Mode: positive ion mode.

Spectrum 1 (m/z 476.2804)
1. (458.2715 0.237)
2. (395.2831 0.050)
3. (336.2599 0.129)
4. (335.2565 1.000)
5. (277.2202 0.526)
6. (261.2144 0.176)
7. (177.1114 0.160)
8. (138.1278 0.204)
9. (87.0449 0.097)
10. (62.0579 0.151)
[M+H]+ of LPE 18:3, C23H42NO7P (rule-based lipid annotation). RT 193 s.
Peak assignments: m/z 87.0449 C4H7O2+; m/z 138.1278 C9H16N+; m/z 177.1114 C8H17O4+; m/z 335.2565 C21H35O3+ (loss of C2H8NO4P)

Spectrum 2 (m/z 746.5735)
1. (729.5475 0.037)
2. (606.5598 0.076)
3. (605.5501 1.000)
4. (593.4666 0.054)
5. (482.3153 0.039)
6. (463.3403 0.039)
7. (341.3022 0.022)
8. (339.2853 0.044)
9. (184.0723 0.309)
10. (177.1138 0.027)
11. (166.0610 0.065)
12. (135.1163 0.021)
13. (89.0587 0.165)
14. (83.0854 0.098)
Composition C41H81NO8P+; not identified further. RT 417 s.
Peak assignments: m/z 83.0854 C6H11+; m/z 184.0723 C5H15NO4P+; m/z 605.5501 C39H73O4+ (loss of C2H8NO4P); m/z 606.5598 C35H77NO4P+ (loss of C6H4O4)

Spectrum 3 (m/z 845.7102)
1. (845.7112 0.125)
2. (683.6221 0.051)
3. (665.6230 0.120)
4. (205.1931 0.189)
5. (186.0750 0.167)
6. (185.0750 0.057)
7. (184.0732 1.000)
Composition C48H98N2O7P+; not identified further. RT 418 s.
Peak assignments: m/z 184.0732 C5H15NO4P+; m/z 665.6230 C46H81O2+ (loss of C2H17N2O5P); m/z 845.7112 precursor

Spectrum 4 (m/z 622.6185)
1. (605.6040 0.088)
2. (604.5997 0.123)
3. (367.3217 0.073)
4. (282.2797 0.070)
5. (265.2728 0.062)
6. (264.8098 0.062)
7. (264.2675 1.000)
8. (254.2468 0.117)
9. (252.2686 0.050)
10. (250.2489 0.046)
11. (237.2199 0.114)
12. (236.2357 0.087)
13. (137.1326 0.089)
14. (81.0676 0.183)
Fragments are those of a ceramide. Mass fits Cer 18:1;O2/22:0, C40H79NO3, as [M+H]+. RT 432 s.
Peak assignments: m/z 137.1326 C10H17+; m/z 236.2357 C16H30N+; m/z 237.2199 C16H29O+; m/z 252.2686 C17H34N+; m/z 254.2468 C16H32NO+; m/z 264.2675 C18H34N+; m/z 282.2797 C18H36NO+; m/z 367.3217 C23H43O3+; m/z 604.5997 C40H78NO2+ (loss of H2O)

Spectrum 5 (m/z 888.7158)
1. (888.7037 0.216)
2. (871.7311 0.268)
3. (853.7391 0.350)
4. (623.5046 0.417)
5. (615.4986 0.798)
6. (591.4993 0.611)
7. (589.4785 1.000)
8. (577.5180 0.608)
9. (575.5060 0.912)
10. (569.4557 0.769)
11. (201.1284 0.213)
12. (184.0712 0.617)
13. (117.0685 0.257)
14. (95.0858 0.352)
Precursor ion composition C57H94NO6+; no structure assigned. RT 448 s.
Peak assignments: m/z 95.0858 C7H11+; m/z 201.1284 C14H17O+; m/z 569.4557 C37H61O4+; m/z 577.5180 C37H69O4+; m/z 589.4785 C37H65O5+; m/z 591.4993 C37H67O5+; m/z 615.4986 C39H67O5+; m/z 623.5046 C41H67O4+; m/z 888.7037 precursor

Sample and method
MS platform: 6560 Q-TOF LC/MS
Study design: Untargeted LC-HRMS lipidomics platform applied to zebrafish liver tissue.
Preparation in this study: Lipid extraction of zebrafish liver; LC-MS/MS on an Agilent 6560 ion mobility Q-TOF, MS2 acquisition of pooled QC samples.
Sample metadata: run type: pooled QC
Study: Lipidomics of zebrafish liver tissues
Accession: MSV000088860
